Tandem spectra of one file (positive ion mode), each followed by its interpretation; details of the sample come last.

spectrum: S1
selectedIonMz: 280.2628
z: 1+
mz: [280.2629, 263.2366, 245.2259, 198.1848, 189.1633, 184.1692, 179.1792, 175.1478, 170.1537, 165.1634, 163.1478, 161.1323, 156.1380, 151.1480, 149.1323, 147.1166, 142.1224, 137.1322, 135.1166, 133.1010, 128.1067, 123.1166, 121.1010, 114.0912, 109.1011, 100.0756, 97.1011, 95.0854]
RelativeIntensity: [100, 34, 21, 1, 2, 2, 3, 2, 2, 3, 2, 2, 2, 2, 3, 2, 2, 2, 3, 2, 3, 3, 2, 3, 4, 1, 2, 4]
The ion is C18H34NO+. Class: Fatty Acyls. Estimated probability 1.00. RT = 26.8 min

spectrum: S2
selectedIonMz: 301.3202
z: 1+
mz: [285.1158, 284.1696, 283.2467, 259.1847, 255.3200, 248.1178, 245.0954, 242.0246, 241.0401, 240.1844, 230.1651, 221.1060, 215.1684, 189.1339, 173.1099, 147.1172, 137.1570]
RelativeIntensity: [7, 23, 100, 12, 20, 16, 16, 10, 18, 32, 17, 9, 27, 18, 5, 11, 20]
No annotation. RT = 23.0 min

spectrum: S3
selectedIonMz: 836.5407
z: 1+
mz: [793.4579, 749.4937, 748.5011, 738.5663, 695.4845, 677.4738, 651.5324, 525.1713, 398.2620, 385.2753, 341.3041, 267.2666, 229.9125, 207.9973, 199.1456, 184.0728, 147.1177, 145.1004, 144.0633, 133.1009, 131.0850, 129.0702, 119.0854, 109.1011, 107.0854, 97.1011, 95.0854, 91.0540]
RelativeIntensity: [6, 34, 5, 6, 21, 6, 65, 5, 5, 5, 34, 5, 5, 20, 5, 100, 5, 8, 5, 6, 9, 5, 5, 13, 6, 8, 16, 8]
Level 3: PS 40:6 | C46H78NO10P | [M+H]+. RT = 26.9 min

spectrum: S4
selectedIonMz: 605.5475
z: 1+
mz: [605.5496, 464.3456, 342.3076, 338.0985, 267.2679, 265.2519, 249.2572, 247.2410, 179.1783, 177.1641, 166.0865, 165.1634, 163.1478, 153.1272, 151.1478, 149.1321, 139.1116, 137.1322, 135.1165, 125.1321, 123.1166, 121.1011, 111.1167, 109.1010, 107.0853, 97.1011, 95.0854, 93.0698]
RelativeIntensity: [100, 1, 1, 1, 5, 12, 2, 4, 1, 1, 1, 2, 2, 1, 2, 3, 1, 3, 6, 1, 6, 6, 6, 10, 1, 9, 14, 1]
Likely formula C39H74O5 ([M+H-H2O]+, ion C39H73O4+). Estimated probability 0.95. RT = 24.5 min

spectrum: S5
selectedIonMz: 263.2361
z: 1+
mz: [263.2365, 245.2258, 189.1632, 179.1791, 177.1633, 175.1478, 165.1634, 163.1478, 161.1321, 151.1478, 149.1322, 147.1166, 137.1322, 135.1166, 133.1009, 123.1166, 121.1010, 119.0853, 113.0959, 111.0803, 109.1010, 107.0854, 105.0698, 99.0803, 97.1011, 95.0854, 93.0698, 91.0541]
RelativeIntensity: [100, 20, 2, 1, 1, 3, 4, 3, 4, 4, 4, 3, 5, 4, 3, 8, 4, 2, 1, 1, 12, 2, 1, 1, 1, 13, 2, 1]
Peaks explained: 245.2258 C18H29+, 95.0854 C7H11+. The ion is C18H31O+. Class: Fatty Acyls. Estimated probability 1.00. RT = 21.9 min

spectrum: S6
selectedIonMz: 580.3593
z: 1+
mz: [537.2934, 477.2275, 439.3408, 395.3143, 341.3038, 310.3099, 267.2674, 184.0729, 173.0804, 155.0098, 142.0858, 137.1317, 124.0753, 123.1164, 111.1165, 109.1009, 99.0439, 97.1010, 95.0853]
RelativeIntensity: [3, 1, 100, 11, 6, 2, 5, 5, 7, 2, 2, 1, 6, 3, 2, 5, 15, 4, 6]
The ion is C28H55NO9P+. Class: Glycerophospholipids. Estimated probability 0.99. RT = 23.7 min

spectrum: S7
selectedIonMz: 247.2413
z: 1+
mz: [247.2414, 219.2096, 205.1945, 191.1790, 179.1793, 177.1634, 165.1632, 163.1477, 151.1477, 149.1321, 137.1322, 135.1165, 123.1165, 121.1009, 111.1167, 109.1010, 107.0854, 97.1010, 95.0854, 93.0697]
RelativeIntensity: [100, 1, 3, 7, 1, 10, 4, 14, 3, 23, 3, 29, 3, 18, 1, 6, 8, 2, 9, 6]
Peaks explained: 149.1321 C11H17+, 135.1165 C10H15+. The ion is C18H31+. Estimated probability 1.00. RT = 28.2 min

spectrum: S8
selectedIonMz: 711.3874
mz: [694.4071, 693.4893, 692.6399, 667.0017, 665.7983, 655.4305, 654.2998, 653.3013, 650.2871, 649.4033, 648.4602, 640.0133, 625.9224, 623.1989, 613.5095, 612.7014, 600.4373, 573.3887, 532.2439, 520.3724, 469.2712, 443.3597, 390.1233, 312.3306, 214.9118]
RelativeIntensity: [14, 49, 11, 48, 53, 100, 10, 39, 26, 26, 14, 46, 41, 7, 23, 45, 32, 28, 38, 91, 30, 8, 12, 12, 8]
Not annotated. RT = 27.8 min

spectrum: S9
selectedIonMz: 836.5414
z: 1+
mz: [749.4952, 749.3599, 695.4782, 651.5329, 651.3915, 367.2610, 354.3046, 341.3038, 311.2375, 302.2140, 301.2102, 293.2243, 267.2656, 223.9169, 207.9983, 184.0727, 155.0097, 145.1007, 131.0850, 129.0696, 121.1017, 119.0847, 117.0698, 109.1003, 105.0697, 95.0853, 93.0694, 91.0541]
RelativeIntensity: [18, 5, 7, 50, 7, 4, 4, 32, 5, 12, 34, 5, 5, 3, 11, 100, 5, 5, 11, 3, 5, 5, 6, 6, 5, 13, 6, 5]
Lipid: PS 40:6 (C46H78NO10P, [M+H]+). Only the total of carbons and double bonds is known. RT = 25.8 min

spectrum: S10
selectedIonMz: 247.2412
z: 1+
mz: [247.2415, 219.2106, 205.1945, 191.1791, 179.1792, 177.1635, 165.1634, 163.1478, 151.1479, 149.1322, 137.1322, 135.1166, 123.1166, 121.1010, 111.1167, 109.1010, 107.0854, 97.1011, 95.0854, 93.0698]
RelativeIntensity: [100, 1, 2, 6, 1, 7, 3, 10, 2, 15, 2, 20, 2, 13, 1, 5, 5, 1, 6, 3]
The ion is C18H31+. Estimated probability 1.00. RT = 26.1 min

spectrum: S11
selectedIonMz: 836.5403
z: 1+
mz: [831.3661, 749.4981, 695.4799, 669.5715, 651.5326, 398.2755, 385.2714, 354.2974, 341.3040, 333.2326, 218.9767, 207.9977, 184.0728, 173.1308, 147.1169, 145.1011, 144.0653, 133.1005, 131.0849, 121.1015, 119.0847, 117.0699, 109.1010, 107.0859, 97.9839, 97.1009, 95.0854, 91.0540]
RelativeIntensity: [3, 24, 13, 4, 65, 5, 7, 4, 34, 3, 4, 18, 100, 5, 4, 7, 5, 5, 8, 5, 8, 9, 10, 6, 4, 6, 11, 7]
Fragments are those of a phosphatidylserine. Mass fits PS 40:6, C46H78NO10P, as [M+H]+. RT = 24.7 min

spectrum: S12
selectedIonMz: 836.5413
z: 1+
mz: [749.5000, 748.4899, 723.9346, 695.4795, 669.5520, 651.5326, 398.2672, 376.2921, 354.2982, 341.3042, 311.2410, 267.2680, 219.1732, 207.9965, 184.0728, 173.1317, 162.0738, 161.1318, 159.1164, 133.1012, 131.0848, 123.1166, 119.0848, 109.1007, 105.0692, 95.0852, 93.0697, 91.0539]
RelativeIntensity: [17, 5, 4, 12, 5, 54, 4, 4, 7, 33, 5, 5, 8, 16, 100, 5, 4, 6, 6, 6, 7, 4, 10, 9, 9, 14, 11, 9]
Main product ions: 341.3042 C21H41O3+, 95.0852 C7H11+. Level 3: PS 40:6 | C46H78NO10P | [M+H]+. RT = 27.9 min

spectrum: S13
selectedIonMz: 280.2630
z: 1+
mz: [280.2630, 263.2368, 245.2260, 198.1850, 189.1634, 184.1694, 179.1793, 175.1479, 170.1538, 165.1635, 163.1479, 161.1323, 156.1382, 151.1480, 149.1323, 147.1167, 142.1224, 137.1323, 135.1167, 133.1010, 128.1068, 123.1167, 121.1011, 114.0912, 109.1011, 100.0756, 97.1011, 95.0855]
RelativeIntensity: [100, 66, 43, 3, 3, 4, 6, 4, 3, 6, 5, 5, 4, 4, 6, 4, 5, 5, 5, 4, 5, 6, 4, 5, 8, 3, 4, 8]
The ion is C18H34NO+. Class: Fatty Acyls. Estimated probability 1.00. RT = 25.7 min

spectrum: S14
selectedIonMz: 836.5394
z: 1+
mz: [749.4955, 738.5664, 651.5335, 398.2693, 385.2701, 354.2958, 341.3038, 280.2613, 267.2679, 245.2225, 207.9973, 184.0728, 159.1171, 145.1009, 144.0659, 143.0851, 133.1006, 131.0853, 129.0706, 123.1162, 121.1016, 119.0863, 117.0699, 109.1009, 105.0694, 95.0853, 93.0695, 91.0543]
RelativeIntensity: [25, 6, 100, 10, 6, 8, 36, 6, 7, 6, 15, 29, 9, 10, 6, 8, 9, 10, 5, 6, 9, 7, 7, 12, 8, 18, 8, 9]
Main product ions: 341.3038 C21H41O3+, 131.0853 C10H11+, 109.1009 C8H13+, 95.0853 C7H11+. Fragments are those of a phosphatidylserine. Mass fits PS 40:6, C46H78NO10P, as [M+H]+. RT = 21.5 min

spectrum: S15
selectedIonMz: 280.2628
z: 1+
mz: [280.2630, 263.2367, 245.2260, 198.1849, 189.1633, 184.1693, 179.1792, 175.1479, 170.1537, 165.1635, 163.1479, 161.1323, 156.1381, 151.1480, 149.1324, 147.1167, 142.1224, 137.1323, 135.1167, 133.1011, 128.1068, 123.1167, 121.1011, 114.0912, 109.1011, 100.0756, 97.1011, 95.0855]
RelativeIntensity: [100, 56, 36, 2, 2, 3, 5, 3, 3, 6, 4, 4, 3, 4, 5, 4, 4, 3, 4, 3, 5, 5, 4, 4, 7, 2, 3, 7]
Main product ions: 263.2367 C18H31O+, 245.2260 C18H29+, 109.1011 C8H13+. The ion is C18H34NO+. Class: Fatty Acyls. Estimated probability 1.00. RT = 24.6 min

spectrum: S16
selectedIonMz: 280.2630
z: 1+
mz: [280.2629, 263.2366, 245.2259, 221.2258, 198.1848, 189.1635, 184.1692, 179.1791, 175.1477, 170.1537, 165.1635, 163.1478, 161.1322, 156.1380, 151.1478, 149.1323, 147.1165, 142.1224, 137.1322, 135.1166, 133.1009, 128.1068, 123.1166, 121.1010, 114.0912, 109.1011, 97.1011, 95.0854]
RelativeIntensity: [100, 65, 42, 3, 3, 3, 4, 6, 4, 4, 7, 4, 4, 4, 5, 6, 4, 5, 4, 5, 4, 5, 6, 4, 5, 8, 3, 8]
The ion is C18H34NO+. Class: Fatty Acyls. Estimated probability 1.00. RT = 27.9 min

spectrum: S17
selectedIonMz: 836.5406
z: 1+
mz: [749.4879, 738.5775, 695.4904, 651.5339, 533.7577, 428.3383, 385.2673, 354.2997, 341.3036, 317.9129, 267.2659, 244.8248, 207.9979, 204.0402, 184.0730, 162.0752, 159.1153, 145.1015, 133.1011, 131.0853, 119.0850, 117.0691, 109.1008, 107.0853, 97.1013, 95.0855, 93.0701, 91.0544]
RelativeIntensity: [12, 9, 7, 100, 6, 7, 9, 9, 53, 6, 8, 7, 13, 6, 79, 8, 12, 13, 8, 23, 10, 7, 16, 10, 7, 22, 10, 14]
Peaks explained: 341.3036 C21H41O3+, 131.0853 C10H11+. Fragments are those of a phosphatidylserine. Mass fits PS 40:6, C46H78NO10P, as [M+H]+. RT = 23.7 min

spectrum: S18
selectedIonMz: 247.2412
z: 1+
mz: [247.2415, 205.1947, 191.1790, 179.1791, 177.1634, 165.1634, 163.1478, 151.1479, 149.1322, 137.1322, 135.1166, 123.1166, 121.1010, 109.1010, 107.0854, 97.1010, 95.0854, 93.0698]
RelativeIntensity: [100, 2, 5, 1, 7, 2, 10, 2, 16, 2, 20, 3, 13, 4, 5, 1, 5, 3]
The ion is C18H31+. Estimated probability 1.00. RT = 27.1 min

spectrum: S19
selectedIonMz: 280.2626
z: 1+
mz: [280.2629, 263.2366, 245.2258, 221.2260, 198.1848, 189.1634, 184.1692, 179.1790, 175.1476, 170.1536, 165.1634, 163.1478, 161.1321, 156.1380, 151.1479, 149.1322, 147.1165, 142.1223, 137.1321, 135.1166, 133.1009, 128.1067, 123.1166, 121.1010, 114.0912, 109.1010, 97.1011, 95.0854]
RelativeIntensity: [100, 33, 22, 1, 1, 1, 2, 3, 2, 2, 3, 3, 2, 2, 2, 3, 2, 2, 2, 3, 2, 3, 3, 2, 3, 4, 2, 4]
The ion is C18H34NO+. Class: Fatty Acyls. Estimated probability 1.00. RT = 23.5 min

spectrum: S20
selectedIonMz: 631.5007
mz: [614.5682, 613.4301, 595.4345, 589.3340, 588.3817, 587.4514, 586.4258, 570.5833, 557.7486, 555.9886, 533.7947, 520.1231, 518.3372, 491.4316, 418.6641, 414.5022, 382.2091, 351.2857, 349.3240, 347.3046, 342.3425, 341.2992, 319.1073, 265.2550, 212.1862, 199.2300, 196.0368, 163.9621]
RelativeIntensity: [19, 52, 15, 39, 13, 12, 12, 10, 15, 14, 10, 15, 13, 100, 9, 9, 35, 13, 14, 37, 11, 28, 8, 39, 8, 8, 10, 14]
Unknown. RT = 24.5 min

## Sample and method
Organism: Mus musculus
MS platform: LTQ Orbitrap Velos
Sample metadata: material: brain cortex; strain: C57BL/6J; extract: MPLEx chloroform/methanol, lipid phase; time: 6 days; treatment: West Nile virus E218A mutant; method: LC-MS/MS lipidomics, positive mode, C18 150 mm
Dataset: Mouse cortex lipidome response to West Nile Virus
